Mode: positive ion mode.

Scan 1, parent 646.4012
81.0701 [6] = C6H9+,
87.0442 [11] = C4H7O2+,
89.0598 [41] = C4H9O2+,
99.0442 [100] = C5H7O2+,
99.0805 [12] = C6H11O+,
117.0547 [8] = C5H9O3+,
133.0860 [32] = C6H13O3+,
143.0708 [2],
143.1068 [10] = C8H15O2+,
161.0808 [3],
177.1126 [6] = C8H17O4+,
187.1331 [5] = C10H19O3+,
239.1488 [3],
629.3756 [3]
What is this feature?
Ion C29H60NO14+, likely [M+NH4]+ of C29H56O14; structure open. Class: Carboxylic acids and derivatives. RT 6.9 min.
Ranked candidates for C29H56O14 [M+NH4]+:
  C#CCOCCOCCOCCOCCOCCOCCOCCOCCOCCOCCOCCOCCOCCO, p=0.21
  something else, p=0.79

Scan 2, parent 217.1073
80.9481 [5],
83.0493 [17] = C5H7O+ (C5H10O4 lost),
85.0649 [3],
89.0598 [9] = C4H9O2+ (C6H8O3 lost),
101.0598 [14] = C5H9O2+ (C5H8O3 lost),
111.0442 [58] = C6H7O2+ (C4H10O3 lost),
113.0598 [4],
127.0756 [4] = C7H11O2+ (C3H6O3 lost),
129.0547 [23] = C6H9O3+ (C4H8O2 lost),
155.0704 [100] = C8H11O3+ (C2H6O2 lost),
171.1210 [4],
173.0810 [94] = C8H13O4+ (C2H4O lost),
199.0963 [11] = C10H15O4+ (H2O lost),
217.1071 [77] = C10H17O5+ (precursor)
Identity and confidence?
The ion is C10H17O5+. RT 7.3 min.

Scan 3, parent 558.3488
81.0701 [6] = C6H9+,
87.0443 [11] = C4H7O2+,
89.0599 [30] = C4H9O2+,
99.0442 [100] = C5H7O2+,
99.0805 [13] = C6H11O+,
117.0547 [7] = C5H9O3+,
133.0861 [31] = C6H13O3+,
143.1069 [7] = C8H15O2+,
161.0810 [3],
187.1328 [5] = C10H19O3+,
215.1279 [10] = C11H19O4+,
231.1594 [3],
423.2228 [4],
541.3236 [4] = C25H49O12+ (NH3 lost)
Which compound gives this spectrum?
Ion C25H52NO12+, likely [M+NH4]+ of C25H48O12; structure open. RT 6.7 min.

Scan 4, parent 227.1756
83.0857 [4] = C6H11+ (C6H12N2O2 lost),
100.1121 [100] = C6H14N+ (C6H9NO2 lost),
117.1386 [2],
121.1013 [2],
139.0866 [1],
167.1068 [2],
209.1651 [33] = C12H21N2O+ (H2O lost),
227.1757 [50] = C12H23N2O2+ (precursor)
Identity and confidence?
The ion is C12H23N2O2+. RT 6.7 min.

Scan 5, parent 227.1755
83.0856 [4] = C6H11+ (C6H12N2O2 lost),
100.1121 [100] = C6H14N+ (C6H9NO2 lost),
107.0855 [4],
109.1012 [38] = C8H13+ (C4H10N2O2 lost),
121.1012 [6] = C9H13+ (C3H10N2O2 lost),
123.0804 [4],
127.1118 [8] = C8H15O+ (C4H8N2O lost),
133.1012 [7] = C10H13+ (C2H10N2O2 lost),
149.1326 [8] = C11H17+ (CH6N2O2 lost),
151.1118 [3],
173.1325 [4],
191.1431 [6],
209.1659 [32] = C12H21N2O+ (H2O lost),
227.1757 [50] = C12H23N2O2+ (precursor)
What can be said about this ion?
Ion formula probably C12H23N2O2+. RT 6.8 min.

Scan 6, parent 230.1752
85.0650 [4] = C5H9O+ (C7H15NO2 lost),
88.1122 [16] = C5H14N+ (C7H10O3 lost),
111.0441 [6] = C6H7O2+ (C6H17NO lost),
115.0755 [3],
129.0547 [2],
130.1227 [2],
143.0705 [2],
152.1435 [2],
161.0809 [2],
170.1541 [76] = C10H20NO+ (C2H4O2 lost),
174.1125 [3],
180.1386 [2],
198.1489 [100] = C11H20NO2+ (CH4O lost),
230.1742 [8] = C12H24NO3+ (precursor)
What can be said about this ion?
Ion C12H24NO3+, likely [M+H]+ of C12H23NO3; structure open. Class: Fatty Acyls. RT 7.2 min.

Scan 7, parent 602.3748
81.0701 [7] = C6H9+,
87.0442 [10] = C4H7O2+,
89.0598 [38] = C4H9O2+,
99.0441 [100] = C5H7O2+,
99.0805 [14] = C6H11O+,
117.0547 [9] = C5H9O3+,
133.0860 [21] = C6H13O3+,
143.0703 [2],
143.1068 [7] = C8H15O2+,
161.0807 [4],
177.1122 [6] = C8H17O4+,
187.1329 [7] = C10H19O3+,
215.1280 [2],
585.3497 [3]
Identity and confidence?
Ion C27H56NO13+, likely [M+NH4]+ of C27H52O13; structure open. RT 6.8 min.

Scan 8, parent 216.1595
86.0603 [2],
86.0965 [88] = C5H12N+ (C6H10O3 lost),
128.1069 [65] = C7H14NO+ (piece *CN(CCCC)C(C)=O),
170.1175 [100] = C9H16NO2+ (C2H6O lost),
174.1487 [12] = C9H20NO2+ (C2H2O lost),
216.1593 [4] = C11H22NO3+ (precursor)
What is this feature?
[M+H]+ of C11H21NO3: Ethyl 3-(N-butylacetamido)propionate, CCCCN(CCC(=O)OCC)C(C)=O. Class: Carboxylic acids and derivatives. RT 7.0 min.
Ranked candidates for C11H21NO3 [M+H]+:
  Ethyl 3-(N-butylacetamido)propionate, CCCCN(CCC(=O)OCC)C(C)=O, p=0.96
  something else, p=0.04

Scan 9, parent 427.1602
83.0493 [5] = C5H7O+,
89.0599 [3],
101.0598 [3],
111.0441 [7] = C6H7O2+,
129.0544 [3],
149.0235 [17] = C8H5O3+,
155.0704 [29] = C8H11O3+,
173.0810 [31] = C8H13O4+,
193.0497 [58] = C10H9O4+,
237.0760 [100] = C12H13O5+ (C8H14O5 lost),
255.0866 [3],
281.1021 [14] = C14H17O6+ (C6H10O4 lost),
365.1232 [2],
409.1496 [45] = C20H25O9+ (H2O lost)
Best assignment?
Ion C20H27O10+, likely [M+H]+ of C20H26O10; structure open. RT 6.8 min.

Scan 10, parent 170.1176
86.0603 [1],
86.0966 [100] = C5H12N+ (C4H4O2 lost),
114.0915 [3],
128.1071 [37] = C7H14NO+ (C2H2O lost),
170.1177 [12] = C9H16NO2+ (precursor)
Best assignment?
The ion is C9H16NO2+. May be an in-source fragment. RT 7.1 min.

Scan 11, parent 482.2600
83.0493 [10] = C5H7O+,
111.0441 [55] = C6H7O2+,
115.0754 [19] = C6H11O2+,
129.0546 [13] = C6H9O3+,
143.0704 [37] = C7H11O3+,
155.0703 [85] = C8H11O3+,
161.0809 [26] = C7H13O4+,
173.0809 [44] = C8H13O4+,
187.0966 [91] = C9H15O4+,
217.1072 [100] = C10H17O5+,
249.1334 [28] = C11H21O6+,
261.1334 [22] = C12H21O6+,
403.1964 [11] = C19H31O9+ (C2H9NO2 lost),
433.2071 [15] = C20H33O10+ (CH7NO lost)
Best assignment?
Ion C21H40NO11+, likely [M+NH4]+ of C21H36O11; structure open. RT 7.3 min.

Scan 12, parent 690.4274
81.0701 [2],
87.0443 [5] = C4H7O2+,
89.0599 [23] = C4H9O2+,
99.0442 [100] = C5H7O2+,
99.0805 [3],
113.0960 [1],
117.0547 [5] = C5H9O3+,
131.0704 [1],
133.0861 [18] = C6H13O3+,
143.1070 [1],
161.0812 [2],
175.0967 [1],
177.1122 [4]
Best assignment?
Ion C31H64NO15+, likely [M+NH4]+ of C31H60O15; structure open. Class: Organooxygen compounds. RT 7.1 min.
Ranked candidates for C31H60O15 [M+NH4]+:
  C#CCOCCOCCOCCOCCOCCOCCOCCOCCOCCOCCOCCOCCOCCOCCO, p=0.19
  C=CC(=O)OCCOCCOCCOCCOCCOCCOCCOCCOCCOCCOCCOCCOCCOCC, p=0.06
  something else, p=0.75

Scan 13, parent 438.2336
83.0493 [2],
111.0441 [11] = C6H7O2+,
115.0755 [3],
129.0547 [3],
143.0704 [4] = C7H11O3+,
155.0704 [40] = C8H11O3+,
161.0809 [3],
173.0810 [14] = C8H13O4+,
187.0966 [100] = C9H15O4+,
217.1072 [15] = C10H17O5+,
261.1335 [21] = C12H21O6+ (C7H15NO4 lost),
359.1706 [3],
389.1813 [4],
403.1969 [4] = C19H31O9+ (H2O + NH3 lost)
Annotation?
Ion C19H36NO10+, likely [M+NH4]+ of C19H32O10; structure open. Class: Carboxylic acids and derivatives. RT 7.2 min.

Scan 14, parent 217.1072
80.9481 [3],
83.0493 [16] = C5H7O+ (C5H10O4 lost),
83.0857 [2],
85.0649 [4],
89.0234 [2],
89.0598 [9] = C4H9O2+ (C6H8O3 lost),
101.0598 [13] = C5H9O2+ (C5H8O3 lost),
111.0441 [60] = C6H7O2+ (C4H10O3 lost),
127.0755 [5] = C7H11O2+ (C3H6O3 lost),
129.0547 [20] = C6H9O3+ (C4H8O2 lost),
155.0704 [100] = C8H11O3+ (C2H6O2 lost),
173.0810 [90] = C8H13O4+ (C2H4O lost),
199.0964 [10] = C10H15O4+ (H2O lost),
217.1069 [75] = C10H17O5+ (precursor)
Identity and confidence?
The ion is C10H17O5+. May be an in-source fragment. RT 7.0 min.

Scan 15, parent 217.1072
83.0493 [16] = C5H7O+ (C5H10O4 lost),
86.0966 [7],
87.0999 [6],
89.0599 [10] = C4H9O2+ (C6H8O3 lost),
101.0598 [13] = C5H9O2+ (C5H8O3 lost),
111.0442 [63] = C6H7O2+ (C4H10O3 lost),
127.0754 [4] = C7H11O2+ (C3H6O3 lost),
129.0547 [22] = C6H9O3+ (C4H8O2 lost),
129.1104 [6],
155.0704 [100] = C8H11O3+ (C2H6O2 lost),
171.1212 [12],
173.0810 [92] = C8H13O4+ (C2H4O lost),
199.0963 [10] = C10H15O4+ (H2O lost),
217.1071 [78] = C10H17O5+ (precursor)
Identity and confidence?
The ion is C10H17O5+. RT 7.2 min.

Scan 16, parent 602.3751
81.0701 [6] = C6H9+,
87.0442 [6] = C4H7O2+,
89.0598 [32] = C4H9O2+,
99.0441 [100] = C5H7O2+,
99.0805 [15] = C6H11O+,
117.0548 [6] = C5H9O3+,
133.0860 [15] = C6H13O3+,
143.0706 [3],
143.1068 [4] = C8H15O2+,
161.0811 [3],
177.1123 [5] = C8H17O4+,
187.1328 [5] = C10H19O3+,
391.2341 [2],
585.3475 [5] = C27H53O13+ (NH3 lost)
What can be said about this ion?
Ion C27H56NO13+, likely [M+NH4]+ of C27H52O13; structure open. RT 6.6 min.

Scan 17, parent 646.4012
81.0703 [6] = C6H9+,
87.0441 [9] = C4H7O2+,
89.0599 [43] = C4H9O2+,
99.0442 [100] = C5H7O2+,
99.0805 [15] = C6H11O+,
117.0548 [11] = C5H9O3+,
133.0861 [18] = C6H13O3+,
143.1071 [4],
161.0811 [7] = C7H13O4+,
177.1123 [9] = C8H17O4+,
187.1331 [4] = C10H19O3+,
210.1494 [3],
435.2582 [5],
629.3724 [6] = C29H57O14+ (NH3 lost)
Best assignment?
Ion C29H60NO14+, likely [M+NH4]+ of C29H56O14; structure open. Class: Carboxylic acids and derivatives. RT 6.7 min.
Ranked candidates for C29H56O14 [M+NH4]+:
  C#CCOCCOCCOCCOCCOCCOCCOCCOCCOCCOCCOCCOCCOCCO, p=0.21
  something else, p=0.79

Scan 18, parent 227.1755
83.0857 [4],
100.1121 [100] = C6H14N+ (C6H9NO2 lost),
109.1013 [2],
117.1386 [2],
121.1011 [1],
127.0864 [1],
139.0865 [2],
170.9767 [2],
209.1653 [33] = C12H21N2O+ (H2O lost),
227.1757 [49] = C12H23N2O2+ (precursor)
Identity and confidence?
The ion is C12H23N2O2+. RT 6.9 min.

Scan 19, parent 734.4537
81.0699 [2],
87.0441 [10] = C4H7O2+,
89.0599 [34] = C4H9O2+,
99.0442 [100] = C5H7O2+,
99.0806 [8] = C6H11O+,
113.0965 [2],
117.0547 [10] = C5H9O3+,
131.0702 [2],
133.0860 [25] = C6H13O3+,
161.0809 [4],
177.1125 [7] = C8H17O4+,
185.9741 [2],
187.1318 [2],
472.8413 [2]
Identity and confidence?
Ion C33H68NO16+, likely [M+NH4]+ of C33H64O16; structure open. RT 7.2 min.

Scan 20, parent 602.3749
81.0701 [1],
87.0443 [4],
89.0599 [22] = C4H9O2+,
99.0442 [100] = C5H7O2+,
99.0805 [3],
113.0961 [1],
117.0548 [9] = C5H9O3+,
133.0861 [16] = C6H13O3+,
143.1064 [1],
161.0812 [1],
177.1123 [3],
585.3456 [2]
Which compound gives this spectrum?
Ion C27H56NO13+, likely [M+NH4]+ of C27H52O13; structure open. RT 6.9 min.

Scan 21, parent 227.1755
83.0857 [4],
100.1121 [100] = C6H14N+ (C6H9NO2 lost),
107.0854 [1],
117.1387 [1],
121.1012 [1],
123.0806 [2],
139.0864 [2],
149.0963 [1],
209.1667 [30],
227.1757 [49] = C12H23N2O2+ (precursor)
Which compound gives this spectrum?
The ion is C12H23N2O2+. RT 7.3 min.

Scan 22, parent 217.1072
83.0493 [17] = C5H7O+ (C5H10O4 lost),
83.0857 [7] = C6H11+ (C4H6O5 lost),
84.0890 [4],
89.0598 [9] = C4H9O2+ (C6H8O3 lost),
101.0598 [14] = C5H9O2+ (C5H8O3 lost),
111.0441 [59] = C6H7O2+ (C4H10O3 lost),
127.0754 [5] = C7H11O2+ (C3H6O3 lost),
129.0547 [21] = C6H9O3+ (C4H8O2 lost),
155.0703 [100] = C8H11O3+ (C2H6O2 lost),
164.1516 [19],
173.0809 [91] = C8H13O4+ (C2H4O lost),
182.1623 [9],
199.0965 [12] = C10H15O4+ (H2O lost),
217.1070 [74] = C10H17O5+ (precursor)
Which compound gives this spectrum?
The ion is C10H17O5+. May be an in-source fragment. RT 6.8 min.

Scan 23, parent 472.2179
81.0700 [16] = C6H9+,
89.0599 [23] = C4H9O2+,
117.0547 [100] = C5H9O3+,
143.1068 [28] = C8H15O2+,
149.0234 [25] = C8H5O3+,
155.0704 [48] = C8H11O3+,
156.0737 [26],
173.0810 [28] = C8H13O4+,
193.0497 [53] = C10H9O4+,
194.0530 [38],
281.1020 [53] = C14H17O6+ (C8H17NO4 lost),
282.1057 [94],
410.1525 [15],
454.1794 [58]
Best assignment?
Ion C22H34NO10+, likely [M+NH4]+ of C22H30O10; structure open. RT 6.9 min.

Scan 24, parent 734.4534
81.0701 [4],
87.0443 [10] = C4H7O2+,
89.0599 [59] = C4H9O2+,
99.0442 [100] = C5H7O2+,
99.0805 [11] = C6H11O+,
113.0962 [3],
117.0547 [11] = C5H9O3+,
131.0701 [3],
133.0860 [40] = C6H13O3+,
143.0701 [2],
143.1069 [4] = C8H15O2+,
161.0810 [3],
177.1123 [10] = C8H17O4+,
187.1331 [3]
Best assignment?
Ion C33H68NO16+, likely [M+NH4]+ of C33H64O16; structure open. RT 7.1 min.

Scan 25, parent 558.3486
81.0701 [2],
87.0442 [3],
89.0598 [18] = C4H9O2+,
99.0441 [100] = C5H7O2+,
99.0805 [4],
117.0547 [5] = C5H9O3+,
133.0860 [14] = C6H13O3+,
143.1068 [2],
161.0809 [1],
177.1122 [2],
231.1585 [1],
243.0854 [1],
423.2195 [1],
541.3226 [2]
Best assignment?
Ion C25H52NO12+, likely [M+NH4]+ of C25H48O12; structure open. RT 6.8 min.

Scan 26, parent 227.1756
83.0857 [4],
100.1122 [100] = C6H14N+ (C6H9NO2 lost),
117.1387 [2],
123.0806 [1],
139.0865 [2],
209.1652 [32] = C12H21N2O+ (H2O lost),
227.1757 [50] = C12H23N2O2+ (precursor)
What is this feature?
The ion is C12H23N2O2+. RT 7.2 min.

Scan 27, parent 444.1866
83.0493 [1],
111.0441 [5] = C6H7O2+,
129.0547 [1],
149.0234 [11] = C8H5O3+,
155.0703 [14] = C8H11O3+,
173.0809 [15] = C8H13O4+,
193.0496 [100] = C10H9O4+,
199.0964 [1],
217.1072 [14] = C10H17O5+,
237.0759 [8] = C12H13O5+,
261.1330 [1],
281.1021 [19] = C14H17O6+ (C6H13NO4 lost),
365.1234 [4],
409.1494 [18] = C20H25O9+ (H2O + NH3 lost)
Identity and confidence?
Ion C20H30NO10+, likely [M+NH4]+ of C20H26O10; structure open. RT 6.9 min.

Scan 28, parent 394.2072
83.0493 [9] = C5H7O+,
97.0648 [3],
101.0597 [3],
111.0441 [43] = C6H7O2+,
115.0753 [18] = C6H11O2+,
129.0546 [11] = C6H9O3+,
143.0703 [32] = C7H11O3+,
155.0703 [47] = C8H11O3+,
161.0809 [23] = C7H13O4+,
173.0809 [70] = C8H13O4+,
187.0965 [100] = C9H15O4+,
217.1071 [59] = C10H17O5+ (C7H15NO4 lost),
249.1333 [24] = C11H21O6+ (C6H11NO3 lost),
359.1702 [3]
Annotation?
Ion C17H32NO9+, likely [M+NH4]+ of C17H28O9; structure open. Class: Carboxylic acids and derivatives. RT 7.0 min.
Ranked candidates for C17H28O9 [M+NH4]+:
  COC(=O)CCCCC(=O)OCCOCCOC(=O)CCCCC(=O)O (in silico), p=0.14
  something else, p=0.86

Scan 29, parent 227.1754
83.0857 [4] = C6H11+ (C6H12N2O2 lost),
100.1121 [100] = C6H14N+ (C6H9NO2 lost),
117.1385 [1],
139.0865 [2],
183.1017 [1],
209.1651 [33] = C12H21N2O+ (H2O lost),
227.1757 [47] = C12H23N2O2+ (precursor)
What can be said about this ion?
The ion is C12H23N2O2+. RT 7.0 min.

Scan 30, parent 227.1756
81.0701 [2],
83.0857 [4] = C6H11+ (C6H12N2O2 lost),
95.0856 [2],
100.1121 [100] = C6H14N+ (C6H9NO2 lost),
117.1387 [2],
123.0803 [1],
137.1326 [11] = C10H17+ (C2H6N2O2 lost),
139.0865 [1],
163.1119 [2],
181.1223 [1],
209.1190 [3],
209.1650 [33] = C12H21N2O+ (H2O lost),
227.1757 [51] = C12H23N2O2+ (precursor)
What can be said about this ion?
The ion is C12H23N2O2+. RT 6.6 min.

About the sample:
Source given for the study: environmental samples
Acquired on: Q Exactive
Sample: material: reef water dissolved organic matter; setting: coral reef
Data set: Moorea2021 Diel PearlJam Recharge
Tags: Coral reefs, DOM
